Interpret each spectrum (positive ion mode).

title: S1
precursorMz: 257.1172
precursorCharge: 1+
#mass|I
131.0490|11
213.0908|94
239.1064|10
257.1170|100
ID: Composition C16H17O3+; not identified further. (p = 1.00). RT = 3.9 min.
Fragment ions: 257.1170 precursor; 239.1064 C16H15O2+ loss of H2O; 213.0908 C14H13O2+ loss of C2H4O; 131.0490 C9H7O+

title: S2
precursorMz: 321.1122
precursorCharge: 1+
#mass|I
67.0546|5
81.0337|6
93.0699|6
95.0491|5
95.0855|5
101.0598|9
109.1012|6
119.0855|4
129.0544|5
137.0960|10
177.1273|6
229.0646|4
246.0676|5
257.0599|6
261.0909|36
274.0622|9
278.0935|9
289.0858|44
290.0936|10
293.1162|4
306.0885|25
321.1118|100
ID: Composition C20H17O4+; not identified further. (p = 1.00). RT = 4.0 min.
Fragment ions: 321.1118 precursor; 306.0885 C19H14O4+•; 293.1162 C19H17O3+ loss of CO; 290.0936 C19H14O3+•; 289.0858 C19H13O3+ loss of CH4O; 278.0935 C18H14O3+•; 274.0622 C18H10O3+•; 261.0909 C18H13O2+ loss of C2H4O2; 246.0676 C17H10O2+•; 229.0646 C17H9O+ loss of C3H8O3; 129.0544 C6H9O3+; 119.0855 C9H11+; 101.0598 C5H9O2+; 95.0491 C6H7O+; 93.0699 C7H9+; 81.0337 C5H5O+; 67.0546 C5H7+

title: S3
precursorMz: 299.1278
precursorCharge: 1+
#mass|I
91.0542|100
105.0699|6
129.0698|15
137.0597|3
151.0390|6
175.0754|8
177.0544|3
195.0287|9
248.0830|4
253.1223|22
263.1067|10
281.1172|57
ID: Ion C18H19O4+, likely [M+H]+ of C18H18O4; structure open. (p = 0.92). RT = 4.0 min.
Structure candidates for C18H18O4 [M+H]+, most likely first: COc1cc(O)c2c(c1)CC(CCc1ccccc1)OC2=O (in silico) (20%); none of these (80%)
Fragment ions: 281.1172 C18H17O3+ loss of H2O; 263.1067 C18H15O2+ loss of 2 H2O; 253.1223 C17H17O2+ loss of CH2O2; 175.0754 C11H11O2+; 151.0390 C8H7O3+; 129.0698 C10H9+; 105.0699 C8H9+; 91.0542 C7H7+

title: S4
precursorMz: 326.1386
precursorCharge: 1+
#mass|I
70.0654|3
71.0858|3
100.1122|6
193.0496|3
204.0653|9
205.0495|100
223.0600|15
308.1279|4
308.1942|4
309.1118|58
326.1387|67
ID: Composition C19H20NO4+; not identified further. (p = 0.99). RT = 4.0 min.
Fragment ions: 326.1387 precursor; 309.1118 C19H17O4+ loss of NH3; 308.1279 C19H18NO3+ loss of H2O; 205.0495 C11H9O4+; 204.0653 C11H10NO3+

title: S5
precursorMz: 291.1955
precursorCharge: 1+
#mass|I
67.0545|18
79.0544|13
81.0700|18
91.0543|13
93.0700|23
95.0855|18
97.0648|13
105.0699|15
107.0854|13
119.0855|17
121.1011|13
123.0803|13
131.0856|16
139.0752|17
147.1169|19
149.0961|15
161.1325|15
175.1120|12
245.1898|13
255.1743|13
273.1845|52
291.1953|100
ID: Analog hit: Prostaglandin A1 | CCCCCC(O)C=CC1C=CC(=O)C1CCCCCCC(=O)O | [M+H-H2O]+ | delta -28.0313 | -C2H4. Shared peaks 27, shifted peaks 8. That gives C18H27O3+. The link is tentative. RT = 4.0 min.
Fragment ions: 291.1953 precursor; 273.1845 C18H25O2+ loss of H2O; 255.1743 C18H23O+ loss of 2 H2O; 245.1898 C17H25O+ loss of CH2O2; 175.1120 C12H15O+; 161.1325 C12H17+; 147.1169 C11H15+; 131.0856 C10H11+; 123.0803 C8H11O+; 119.0855 C9H11+; 107.0854 C8H11+; 105.0699 C8H9+; 95.0855 C7H11+; 93.0700 C7H9+; 91.0543 C7H7+; 81.0700 C6H9+; 79.0544 C6H7+; 67.0545 C5H7+

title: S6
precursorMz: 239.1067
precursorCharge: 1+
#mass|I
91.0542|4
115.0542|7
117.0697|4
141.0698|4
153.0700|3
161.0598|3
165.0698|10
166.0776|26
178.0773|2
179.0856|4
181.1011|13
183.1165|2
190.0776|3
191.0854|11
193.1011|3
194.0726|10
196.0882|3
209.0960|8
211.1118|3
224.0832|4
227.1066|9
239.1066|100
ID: Composition C16H15O2+; not identified further. (p = 0.99). RT = 4.0 min.
Fragment ions: 239.1066 precursor; 224.0832 C15H12O2+•; 211.1118 C15H15O+ loss of CO; 209.0960 C15H13O+ loss of CH2O; 196.0882 C14H12O+•; 194.0726 C14H10O+•; 193.1011 C15H13+ loss of CH2O2; 191.0854 C15H11+ loss of CH4O2; 190.0776 C15H10+•; 183.1165 C14H15+ loss of C2O2; 181.1011 C14H13+ loss of C2H2O2; 179.0856 C14H11+ loss of C2H4O2; 166.0776 C13H10+•; 165.0698 C13H9+ loss of C3H6O2; 161.0598 C10H9O2+ loss of C6H6; 153.0700 C12H9+ loss of C4H6O2; 141.0698 C11H9+ loss of C5H6O2; 117.0697 C9H9+; 115.0542 C9H7+; 91.0542 C7H7+

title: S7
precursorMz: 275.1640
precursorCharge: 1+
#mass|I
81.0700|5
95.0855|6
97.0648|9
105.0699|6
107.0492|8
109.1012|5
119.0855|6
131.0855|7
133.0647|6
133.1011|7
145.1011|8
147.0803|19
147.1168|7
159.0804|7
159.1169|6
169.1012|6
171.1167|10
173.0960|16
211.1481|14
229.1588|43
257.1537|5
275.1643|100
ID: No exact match. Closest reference: 7-hydroxy-1,4a-dimethyl-9-oxo-7-propan-2-yl-2,3,4,4b,5,6,10,10a-octahydrophenanthrene-1-carboxylic acid, CC(C)C1(O)C=C2C(=O)CC3C(C)(C(=O)O)CCCC3(C)C2CC1 ([M+H-H2O]+ 317.2111), shifted by -42.0470 (-C3H6). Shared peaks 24, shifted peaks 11. That gives C17H23O3+. The link is tentative. RT = 4.0 min.
Fragment ions: 275.1643 precursor; 257.1537 C17H21O2+ loss of H2O; 229.1588 C16H21O+ loss of CH2O2; 211.1481 C16H19+ loss of CH2O2 + H2O; 173.0960 C12H13O+; 171.1167 C13H15+; 169.1012 C13H13+; 159.1169 C12H15+; 159.0804 C11H11O+; 147.1168 C11H15+; 147.0803 C10H11O+; 145.1011 C11H13+; 133.1011 C10H13+; 133.0647 C9H9O+; 131.0855 C10H11+; 119.0855 C9H11+; 109.1012 C8H13+; 107.0492 C7H7O+; 105.0699 C8H9+; 95.0855 C7H11+; 81.0700 C6H9+

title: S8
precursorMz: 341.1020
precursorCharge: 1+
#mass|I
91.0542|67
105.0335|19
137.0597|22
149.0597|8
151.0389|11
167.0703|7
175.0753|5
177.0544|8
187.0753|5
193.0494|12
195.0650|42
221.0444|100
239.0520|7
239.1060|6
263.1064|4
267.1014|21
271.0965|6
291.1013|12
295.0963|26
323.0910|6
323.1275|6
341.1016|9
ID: Composition C19H17O6+; not identified further. (p = 0.94). RT = 4.1 min.
Fragment ions: 341.1016 precursor; 323.0910 C19H15O5+ loss of H2O; 295.0963 C18H15O4+ loss of CH2O2; 271.0965 C16H15O4+ loss of C3H2O2; 267.1014 C17H15O3+ loss of C2H2O3; 263.1064 C18H15O2+ loss of CH2O4; 239.1060 C16H15O2+; 221.0444 C11H9O5+; 195.0650 C10H11O4+; 193.0494 C10H9O4+; 187.0753 C12H11O2+; 177.0544 C10H9O3+; 175.0753 C11H11O2+; 167.0703 C9H11O3+; 151.0389 C8H7O3+; 149.0597 C9H9O2+; 137.0597 C8H9O2+; 105.0335 C7H5O+; 91.0542 C7H7+

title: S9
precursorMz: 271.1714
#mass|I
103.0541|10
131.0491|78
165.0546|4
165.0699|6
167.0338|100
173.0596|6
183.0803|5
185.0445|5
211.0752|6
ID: Not annotated. RT = 4.1 min

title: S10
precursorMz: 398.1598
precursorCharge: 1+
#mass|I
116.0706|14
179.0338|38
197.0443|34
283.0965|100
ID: Ion C22H24NO6+, likely [M+H]+ of C22H23NO6; structure open. (p = 0.71). RT = 4.1 min.
Structure candidates for C22H23NO6 [M+H]+, most likely first: Cc1coc2c(C)c3oc(=O)c(CCC(=O)N4CCCC4C(=O)O)c(C)c3cc12 (43%); Cc1oc2cc3oc(=O)c(CCC(=O)N4CCCC4C(=O)O)c(C)c3cc2c1C (11%); none of these (46%)
Fragment ions: 283.0965 C17H15O4+; 197.0443 C9H9O5+; 179.0338 C9H7O4+; 116.0706 C5H10NO2+

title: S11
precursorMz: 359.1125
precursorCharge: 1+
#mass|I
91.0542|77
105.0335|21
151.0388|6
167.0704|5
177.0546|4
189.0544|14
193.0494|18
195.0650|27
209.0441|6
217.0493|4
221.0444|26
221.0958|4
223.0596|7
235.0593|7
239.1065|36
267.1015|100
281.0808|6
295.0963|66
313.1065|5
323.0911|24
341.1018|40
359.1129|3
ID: Composition C19H19O7+; not identified further. (p = 1.00). RT = 4.1 min.
Fragment ions: 359.1129 precursor; 341.1018 C19H17O6+ loss of H2O; 323.0911 C19H15O5+ loss of 2 H2O; 313.1065 C18H17O5+ loss of CH2O2; 295.0963 C18H15O4+ loss of CH2O2 + H2O; 281.0808 C17H13O4+ loss of C2H6O3; 267.1015 C17H15O3+ loss of C2H4O4; 239.1065 C16H15O2+; 235.0593 C12H11O5+; 223.0596 C11H11O5+; 221.0444 C11H9O5+; 217.0493 C12H9O4+; 209.0441 C10H9O5+; 195.0650 C10H11O4+; 193.0494 C10H9O4+; 189.0544 C11H9O3+; 177.0546 C10H9O3+; 167.0704 C9H11O3+; 151.0388 C8H7O3+; 105.0335 C7H5O+; 91.0542 C7H7+

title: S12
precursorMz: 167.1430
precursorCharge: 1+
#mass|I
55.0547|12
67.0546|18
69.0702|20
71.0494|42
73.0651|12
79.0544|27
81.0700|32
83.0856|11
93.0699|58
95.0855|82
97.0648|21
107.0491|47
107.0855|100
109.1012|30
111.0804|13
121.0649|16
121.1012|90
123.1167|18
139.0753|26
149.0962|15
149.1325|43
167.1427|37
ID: Composition C11H19O+; not identified further. (p = 1.00). RT = 4.1 min.
Fragment ions: 167.1427 precursor; 149.1325 C11H17+ loss of H2O; 123.1167 C9H15+ loss of C2H4O; 111.0804 C7H11O+ loss of C4H8; 109.1012 C8H13+ loss of C3H6O; 107.0855 C8H11+ loss of C3H8O; 97.0648 C6H9O+ loss of C5H10; 95.0855 C7H11+ loss of C4H8O; 93.0699 C7H9+ loss of C4H10O; 83.0856 C6H11+ loss of C5H8O; 81.0700 C6H9+ loss of C5H10O; 79.0544 C6H7+ loss of C5H12O; 73.0651 C4H9O+ loss of C7H10; 71.0494 C4H7O+ loss of C7H12; 69.0702 C5H9+ loss of C6H10O; 67.0546 C5H7+; 55.0547 C4H7+

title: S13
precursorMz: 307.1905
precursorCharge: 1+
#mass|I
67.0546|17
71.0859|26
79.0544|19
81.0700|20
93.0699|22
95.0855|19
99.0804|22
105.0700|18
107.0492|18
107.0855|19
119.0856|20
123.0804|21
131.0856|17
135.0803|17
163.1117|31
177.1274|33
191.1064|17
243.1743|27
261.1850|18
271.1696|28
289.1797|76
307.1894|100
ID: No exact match. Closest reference: FA 18:2;O3 ([M+H-2H2O]+ 293.2111), shifted by +13.9793 (+O -H2). 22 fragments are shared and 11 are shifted. Ion formula C18H27O4+. The formula is firmer than the structure. RT = 4.1 min.
Fragment ions: 307.1894 precursor; 289.1797 C18H25O3+ loss of H2O; 271.1696 C18H23O2+ loss of 2 H2O; 261.1850 C17H25O2+ loss of CH2O2; 243.1743 C17H23O+ loss of CH2O2 + H2O; 163.1117 C11H15O+; 135.0803 C9H11O+; 131.0856 C10H11+; 123.0804 C8H11O+; 119.0856 C9H11+; 107.0855 C8H11+; 107.0492 C7H7O+; 105.0700 C8H9+; 95.0855 C7H11+; 93.0699 C7H9+; 81.0700 C6H9+; 79.0544 C6H7+; 67.0546 C5H7+

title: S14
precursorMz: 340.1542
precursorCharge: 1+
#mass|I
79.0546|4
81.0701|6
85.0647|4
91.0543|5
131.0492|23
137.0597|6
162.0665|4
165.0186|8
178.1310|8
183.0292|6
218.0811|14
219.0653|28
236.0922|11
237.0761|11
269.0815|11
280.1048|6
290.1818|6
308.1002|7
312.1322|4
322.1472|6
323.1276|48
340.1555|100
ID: Composition C20H22NO4+; not identified further. (p = 0.98). RT = 4.2 min.
Fragment ions: 340.1555 precursor; 323.1276 C20H19O4+ loss of NH3; 269.0815 C16H13O4+ loss of C4H9N; 236.0922 C12H14NO4+; 219.0653 C12H11O4+; 218.0811 C12H12NO3+; 165.0186 C8H5O4+; 137.0597 C8H9O2+; 131.0492 C9H7O+; 91.0543 C7H7+; 85.0647 C5H9O+; 81.0701 C6H9+; 79.0546 C6H7+

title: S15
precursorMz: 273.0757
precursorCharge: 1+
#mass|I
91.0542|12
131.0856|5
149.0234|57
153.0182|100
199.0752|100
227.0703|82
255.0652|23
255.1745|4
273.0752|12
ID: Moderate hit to Pinobanksin, O=C1c2c(O)cc(O)cc2OC(c2ccccc2)C1O; C15H12O5 as [M+H]+. The formula is firmer than the structure. Ambiguous: O=C1C(O)c2c(O)cc(O)cc2OC1c1ccccc1 fits too. (Phenylpropanoids and polyketides > Flavonoids). RT = 4.2 min.
Fragment ions: 273.0752 precursor; 255.0652 C15H11O4+ loss of H2O; 227.0703 C14H11O3+ loss of CH2O2; 199.0752 C13H11O2+ loss of C2H2O3; 153.0182 C7H5O4+; 149.0234 C8H5O3+; 91.0542 C7H7+

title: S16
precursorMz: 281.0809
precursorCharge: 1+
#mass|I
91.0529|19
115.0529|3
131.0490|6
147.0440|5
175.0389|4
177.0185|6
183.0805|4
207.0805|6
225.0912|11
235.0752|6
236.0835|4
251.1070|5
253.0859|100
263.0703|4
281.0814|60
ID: Composition C17H13O4+; not identified further. (p = 0.99). RT = 4.2 min.
Fragment ions: 281.0814 precursor; 263.0703 C17H11O3+ loss of H2O; 253.0859 C16H13O3+ loss of CO; 235.0752 C16H11O2+ loss of CH2O2; 225.0912 C15H13O2+ loss of C2O2; 207.0805 C15H11O+ loss of C2H2O3; 177.0185 C9H5O4+; 175.0389 C10H7O3+; 147.0440 C9H7O2+; 131.0490 C9H7O+

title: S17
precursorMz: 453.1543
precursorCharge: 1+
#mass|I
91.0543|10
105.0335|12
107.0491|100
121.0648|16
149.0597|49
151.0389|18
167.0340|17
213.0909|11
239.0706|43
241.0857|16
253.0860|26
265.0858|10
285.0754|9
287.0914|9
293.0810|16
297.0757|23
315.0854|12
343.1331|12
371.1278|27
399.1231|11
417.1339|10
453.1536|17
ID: Composition C25H25O8+; not identified further. (p = 0.92). RT = 4.2 min.
Fragment ions: 453.1536 precursor; 417.1339 C25H21O6+ loss of 2 H2O; 399.1231 C25H19O5+ loss of 3 H2O; 371.1278 C24H19O4+ loss of CH6O4; 343.1331 C23H19O3+; 315.0854 C17H15O6+; 297.0757 C17H13O5+; 293.0810 C18H13O4+; 287.0914 C16H15O5+; 285.0754 C16H13O5+; 265.0858 C17H13O3+; 253.0860 C16H13O3+; 241.0857 C15H13O3+; 239.0706 C15H11O3+; 213.0909 C14H13O2+; 167.0340 C8H7O4+; 151.0389 C8H7O3+; 149.0597 C9H9O2+; 121.0648 C8H9O+; 107.0491 C7H7O+; 105.0335 C7H5O+; 91.0543 C7H7+

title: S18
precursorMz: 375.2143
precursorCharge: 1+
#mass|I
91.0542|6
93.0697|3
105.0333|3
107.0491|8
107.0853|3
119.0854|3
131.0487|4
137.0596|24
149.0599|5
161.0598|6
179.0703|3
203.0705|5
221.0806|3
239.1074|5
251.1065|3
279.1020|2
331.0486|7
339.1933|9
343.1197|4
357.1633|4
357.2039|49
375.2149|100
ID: Ion C20H32NaO5+, likely [M+Na]+ of C20H32O5; structure open. (p = 1.00). RT = 4.2 min.
Structure candidates for C20H32O5 [M+Na]+, most likely first: Prostaglandin E2, CCCCCC(O)C=CC1C(O)CC(=O)C1CC=CCCCC(=O)O (37%); PGI2, CCCCCC(O)C=CC1C(O)CC2OC(=CCCCC(=O)O)CC21 (19%); Prostaglandin H2, CCCCCC(O)C=CC1C2CC(OO2)C1CC=CCCCC(=O)O (7%); none of these (37%)
Fragment ions: 375.2149 precursor; 357.2039 C20H30NaO4+ loss of H2O; 221.0806 C12H13O4+; 203.0705 C12H11O3+; 179.0703 C10H11O3+; 161.0598 C10H9O2+; 149.0599 C9H9O2+; 137.0596 C8H9O2+; 131.0487 C9H7O+; 119.0854 C9H11+; 107.0853 C8H11+; 107.0491 C7H7O+; 105.0333 C7H5O+; 93.0697 C7H9+; 91.0542 C7H7+

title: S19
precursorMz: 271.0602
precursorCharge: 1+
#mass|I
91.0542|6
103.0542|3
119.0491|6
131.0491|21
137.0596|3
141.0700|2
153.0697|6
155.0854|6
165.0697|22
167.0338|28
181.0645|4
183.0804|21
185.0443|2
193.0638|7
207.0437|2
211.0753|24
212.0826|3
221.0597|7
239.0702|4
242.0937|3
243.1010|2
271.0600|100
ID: Composition C15H11O5+; not identified further. (p = 1.00). RT = 4.3 min.
Fragment ions: 271.0600 precursor; 193.0638 C14H9O+ loss of CH2O4; 183.0804 C13H11O+ loss of C2O4; 181.0645 C13H9O+ loss of C2H2O4; 167.0338 C8H7O4+; 165.0697 C13H9+; 155.0854 C12H11+; 153.0697 C12H9+; 141.0700 C11H9+; 131.0491 C9H7O+; 119.0491 C8H7O+; 103.0542 C8H7+; 91.0542 C7H7+

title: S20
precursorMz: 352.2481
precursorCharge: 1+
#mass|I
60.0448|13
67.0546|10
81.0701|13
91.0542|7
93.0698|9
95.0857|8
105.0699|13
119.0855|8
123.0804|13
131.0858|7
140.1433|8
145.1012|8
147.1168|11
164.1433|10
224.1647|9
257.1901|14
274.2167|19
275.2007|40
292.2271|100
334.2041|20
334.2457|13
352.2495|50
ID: Composition C20H34NO4+; not identified further. (p = 0.95). RT = 4.3 min.
Fragment ions: 352.2495 precursor; 292.2271 C18H30NO2+ loss of C2H4O2; 275.2007 C18H27O2+ loss of C2H7NO2; 274.2167 C18H28NO+ loss of C2H6O3; 257.1901 C18H25O+ loss of C2H9NO3; 224.1647 C13H22NO2+; 164.1433 C11H18N+; 147.1168 C11H15+; 145.1012 C11H13+; 140.1433 C9H18N+; 131.0858 C10H11+; 123.0804 C8H11O+; 119.0855 C9H11+; 105.0699 C8H9+; 95.0857 C7H11+; 93.0698 C7H9+; 91.0542 C7H7+; 81.0701 C6H9+; 67.0546 C5H7+; 60.0448 C2H6NO+

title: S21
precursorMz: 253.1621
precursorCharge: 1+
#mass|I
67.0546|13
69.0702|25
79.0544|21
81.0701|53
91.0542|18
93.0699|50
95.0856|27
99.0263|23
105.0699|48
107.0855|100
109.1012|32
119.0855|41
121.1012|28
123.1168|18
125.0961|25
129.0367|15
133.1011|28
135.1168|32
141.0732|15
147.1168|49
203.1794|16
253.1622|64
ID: Ion C15H25OS+, likely [M+H]+ of C15H24OS; structure open. (p = 0.72). RT = 4.3 min.
Structure candidates for C15H24OS [M+H]+, most likely first: CC(C)=CCCC(C)=CCC1C(C)=CCS1=O (26%); none of these (74%)
Fragment ions: 253.1622 precursor; 203.1794 C15H23+ loss of H2OS; 147.1168 C11H15+; 141.0732 C8H13S+; 135.1168 C10H15+; 133.1011 C10H13+; 129.0367 C6H9OS+; 125.0961 C8H13O+; 123.1168 C9H15+; 119.0855 C9H11+; 109.1012 C8H13+; 107.0855 C8H11+; 105.0699 C8H9+; 99.0263 C5H7S+; 95.0856 C7H11+; 93.0699 C7H9+; 91.0542 C7H7+; 81.0701 C6H9+; 79.0544 C6H7+; 69.0702 C5H9+; 67.0546 C5H7+

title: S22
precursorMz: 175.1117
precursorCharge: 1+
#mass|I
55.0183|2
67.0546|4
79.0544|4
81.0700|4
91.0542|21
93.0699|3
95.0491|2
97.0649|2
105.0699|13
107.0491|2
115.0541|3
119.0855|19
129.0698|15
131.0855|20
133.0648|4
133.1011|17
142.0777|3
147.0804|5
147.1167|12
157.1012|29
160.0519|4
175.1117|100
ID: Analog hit: Dihydrojasmonic Acid | CCCCCC1C(=O)CCC1CC(=O)O | [M+H-2H2O]+ | delta -2.0157 | -H2. (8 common, 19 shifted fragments) That gives C12H15O+. The scaffold is a hypothesis. RT = 4.4 min.
Fragment ions: 175.1117 precursor; 157.1012 C12H13+ loss of H2O; 147.1167 C11H15+ loss of CO; 147.0804 C10H11O+ loss of C2H4; 142.0777 C11H10+•; 133.1011 C10H13+ loss of C2H2O; 133.0648 C9H9O+ loss of C3H6; 131.0855 C10H11+ loss of C2H4O; 129.0698 C10H9+ loss of C2H6O; 119.0855 C9H11+ loss of C3H4O; 115.0541 C9H7+ loss of C3H8O; 107.0491 C7H7O+ loss of C5H8; 105.0699 C8H9+ loss of C4H6O; 97.0649 C6H9O+ loss of C6H6; 95.0491 C6H7O+ loss of C6H8; 93.0699 C7H9+ loss of C5H6O; 91.0542 C7H7+ loss of C5H8O; 81.0700 C6H9+ loss of C6H6O; 79.0544 C6H7+ loss of C6H8O; 67.0546 C5H7+; 55.0183 C3H3O+

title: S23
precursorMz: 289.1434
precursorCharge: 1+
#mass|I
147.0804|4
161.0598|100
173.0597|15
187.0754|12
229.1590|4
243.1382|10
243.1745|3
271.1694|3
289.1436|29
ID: Composition C17H21O4+; not identified further. Likely class: Prenol lipids. (p = 1.00). RT = 4.4 min.
Fragment ions: 289.1436 precursor; 243.1382 C16H19O2+ loss of CH2O2; 187.0754 C12H11O2+; 173.0597 C11H9O2+; 161.0598 C10H9O2+

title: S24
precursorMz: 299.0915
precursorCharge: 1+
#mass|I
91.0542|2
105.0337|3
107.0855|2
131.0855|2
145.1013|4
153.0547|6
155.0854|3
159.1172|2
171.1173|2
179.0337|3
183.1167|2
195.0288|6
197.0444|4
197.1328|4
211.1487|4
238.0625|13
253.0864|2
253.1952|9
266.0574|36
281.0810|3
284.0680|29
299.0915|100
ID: Composition C17H15O5+; not identified further. (p = 1.00). RT = 4.4 min.
Fragment ions: 299.0915 precursor; 284.0680 C16H12O5+•; 281.0810 C17H13O4+ loss of H2O; 266.0574 C16H10O4+•; 253.0864 C16H13O3+ loss of CH2O2; 238.0625 C15H10O3+•; 197.0444 C9H9O5+; 195.0288 C9H7O5+; 183.1167 C14H15+; 179.0337 C9H7O4+; 155.0854 C12H11+; 153.0547 C8H9O3+; 131.0855 C10H11+; 105.0337 C7H5O+; 91.0542 C7H7+

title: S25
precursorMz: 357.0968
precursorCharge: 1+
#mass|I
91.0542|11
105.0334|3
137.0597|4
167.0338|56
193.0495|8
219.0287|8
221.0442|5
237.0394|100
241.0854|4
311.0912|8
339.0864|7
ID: Composition C19H17O7+; not identified further. (p = 0.97). RT = 4.4 min.
Fragment ions: 339.0864 C19H15O6+ loss of H2O; 311.0912 C18H15O5+ loss of CH2O2; 237.0394 C11H9O6+; 221.0442 C11H9O5+; 219.0287 C11H7O5+; 193.0495 C10H9O4+; 167.0338 C8H7O4+; 137.0597 C8H9O2+; 91.0542 C7H7+

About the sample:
Source given for the study: environmental samples
Acquired on: Q Exactive
Preparation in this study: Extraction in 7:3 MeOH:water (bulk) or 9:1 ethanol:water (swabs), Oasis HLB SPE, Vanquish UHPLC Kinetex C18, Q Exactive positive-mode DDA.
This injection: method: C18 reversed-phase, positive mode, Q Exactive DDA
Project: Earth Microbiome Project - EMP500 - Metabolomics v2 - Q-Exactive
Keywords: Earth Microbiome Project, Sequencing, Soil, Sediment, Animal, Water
